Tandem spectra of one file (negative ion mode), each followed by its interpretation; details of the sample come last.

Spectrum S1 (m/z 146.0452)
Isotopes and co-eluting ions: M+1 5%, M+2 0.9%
102.055 (100, C4H8NO2- (CO2 lost)), 128.035 (50, C5H6NO3- (H2O lost)), 146.045 (17, C5H8NO4- (precursor)), 89.023 (15, C3H5O3- (C2H3NO lost)), 74.024 (10, C2H4NO2- glycinate), 129.019 (5, C5H5O4- (NH3 lost)), 84.045 (2), 85.028 (2), 98.024 (2), 103.058 (2), 129.038 (2), 104.035 (1), 61.987 (1), 57.033 (1)
[M-H]- of C5H9NO4: glutamic acid, NC(CCC(=O)O)C(=O)O. Class: Carboxylic acids and derivatives. (p = 0.94). tR 1.0 min. Collision energy 30.
Chance of each structure for C5H9NO4 [M-H]-: glutamic acid, NC(CCC(=O)O)C(=O)O (94%); not listed (6%)

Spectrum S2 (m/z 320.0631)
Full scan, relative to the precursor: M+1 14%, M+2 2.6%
110.024 (100, C5H4NO2-), 128.034 (27, C5H6NO3-), 240.052 (17), 111.008 (6, C5H3O3-), 78.958 (4), 86.024 (4), 165.027 (4), 96.969 (3), 61.971 (3), 83.980 (3), 51.982 (2)
Likely formula C11H15NO10 ([M-H]-, ion C11H14NO10-). Class: Carboxylic acids and derivatives. (p = 0.98). tR 1.0 min. Collision energy 30.
Chance of each structure for C11H15NO10 [M-H]-: O=C(O)CCC(NC(=O)CC(O)(CC(=O)O)C(=O)O)C(=O)O (47%); O=C(O)CCC(NC(=O)C(O)(CC(=O)O)CC(=O)O)C(=O)O (30%); not listed (23%)

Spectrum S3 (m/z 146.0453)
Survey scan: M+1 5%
102.055 (100, C4H8NO2- (CO2 lost)), 128.035 (46, C5H6NO3- (H2O lost)), 89.023 (13, C3H5O3- (C2H3NO lost)), 146.045 (13, C5H8NO4- (precursor)), 61.987 (13), 87.924 (2), 84.044 (2), 74.024 (2), 85.029 (1), 103.058 (1)
Composition C5H8NO4-; not identified further. Class: Carboxylic acids and derivatives. (p = 1.00). tR 1.1 min. Collision energy 30.

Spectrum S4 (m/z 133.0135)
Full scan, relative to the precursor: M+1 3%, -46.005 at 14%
115.003 (100, C4H3O4- (H2O lost)), 96.969 (62), 71.013 (58, C3H3O2- (CH2O3 lost)), 78.958 (20), 133.014 (16, C4H5O5- (precursor)), 72.992 (11, C2HO3- (C2H4O2 lost)), 89.023 (11, C3H5O3- (CO2 lost)), 116.006 (3), 72.016 (2), 102.011 (2), 103.882 (2), 111.094 (2)
Composition C4H5O5-; not identified further. (p = 0.91). tR 1.2 min. Collision energy 30.

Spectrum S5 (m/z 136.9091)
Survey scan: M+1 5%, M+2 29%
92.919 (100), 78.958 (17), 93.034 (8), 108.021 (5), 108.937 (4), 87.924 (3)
No annotation. tR 1.2 min. Collision energy 30.

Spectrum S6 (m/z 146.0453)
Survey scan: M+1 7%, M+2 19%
89.023 (100, C3H5O3- (C2H3NO lost)), 102.055 (81, C4H8NO2- (CO2 lost)), 61.987 (74), 128.034 (39, C5H6NO3- (H2O lost)), 129.018 (26, C5H5O4- (NH3 lost)), 87.924 (19), 102.948 (15), 85.028 (13, C4H5O2- (CH3NO2 lost)), 146.046 (10, C5H8NO4- (precursor)), 74.023 (8, C2H4NO2- (C3H4O2 lost)), 103.039 (5, C4H7O3- (HNCO lost)), 101.024 (4), 101.951 (3), 84.044 (2), 57.033 (2), 101.897 (2), 116.035 (2), 102.923 (2), 79.973 (2), 52.918 (2), 51.936 (2)
Composition C5H8NO4-; not identified further. (p = 0.92). tR 1.3 min. Collision energy 30.

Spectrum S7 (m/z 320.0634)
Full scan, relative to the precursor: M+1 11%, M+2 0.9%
110.024 (100, C5H4NO2-), 128.034 (23, C5H6NO3-), 240.052 (15, C10H10NO6- (CH4O4 lost)), 111.008 (6, C5H3O3-), 174.956 (6), 86.024 (3), 146.960 (2), 144.959 (2), 172.061 (2), 165.022 (2), 164.974 (2), 284.044 (2), 135.013 (2), 188.863 (2), 239.107 (1), 233.761 (1), 157.831 (1), 161.985 (1), 78.958 (1)
Likely formula C11H15NO10 ([M-H]-, ion C11H14NO10-). Class: Carboxylic acids and derivatives. (p = 0.98). tR 1.4 min. Collision energy 30.
Chance of each structure for C11H15NO10 [M-H]-: O=C(O)CCC(NC(=O)CC(O)(CC(=O)O)C(=O)O)C(=O)O (47%); O=C(O)CCC(NC(=O)C(O)(CC(=O)O)CC(=O)O)C(=O)O (30%); not listed (23%)

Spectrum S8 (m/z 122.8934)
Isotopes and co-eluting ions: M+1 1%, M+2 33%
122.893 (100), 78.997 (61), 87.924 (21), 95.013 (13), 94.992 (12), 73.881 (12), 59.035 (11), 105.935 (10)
No confident match or formula. tR 2.9 min. Collision energy 30.

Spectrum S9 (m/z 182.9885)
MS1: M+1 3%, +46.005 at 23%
112.985 (100, C2F3O2- (CHF3 lost)), 68.995 (64, CF3-), 94.916 (17), 138.906 (9), 138.964 (8), 154.959 (6), 61.987 (2), 164.913 (1), 57.974 (1), 136.948 (1)
Composition C3HF6O2-; not identified further. Class: Organooxygen compounds. (p = 0.99). tR 3.4 min. Collision energy 30.

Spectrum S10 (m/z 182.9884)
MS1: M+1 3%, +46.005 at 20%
112.985 (100, C2F3O2- (CHF3 lost)), 68.995 (62, CF3-), 94.916 (2), 113.988 (1)
Composition C3HF6O2-; not identified further. (p = 0.92). tR 3.5 min. Collision energy 30.

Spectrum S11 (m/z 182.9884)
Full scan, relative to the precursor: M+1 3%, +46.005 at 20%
112.985 (100, C2F3O2- (CHF3 lost)), 68.995 (64, CF3-), 94.916 (10), 138.964 (5), 138.906 (4), 154.959 (2), 57.974 (2), 113.988 (1)
Composition C3HF6O2-; not identified further. (p = 0.99). tR 3.8 min. Collision energy 30.

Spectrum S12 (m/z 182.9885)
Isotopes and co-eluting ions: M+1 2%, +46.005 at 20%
112.985 (100, C2F3O2- (CHF3 lost)), 68.995 (57, CF3-), 94.916 (15), 138.964 (7), 138.906 (6), 154.960 (5), 57.974 (3), 61.987 (1), 113.988 (1)
Composition C3HF6O2-; not identified further. Class: Organooxygen compounds. (p = 0.99). tR 3.9 min. Collision energy 30.

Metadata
Organism: Homo sapiens
MS platform: Thermo Q Exactive Orbitrap
Sample: method: negative mode, reversed phase; treatment: normoxia (control); material: cultured cells; strain: T24 bladder cancer cell line; time: 24 h; chromatography: Reversed phase; Acquity UPLC HSS T3 (150 x 2.1mm,1.8um)
Study: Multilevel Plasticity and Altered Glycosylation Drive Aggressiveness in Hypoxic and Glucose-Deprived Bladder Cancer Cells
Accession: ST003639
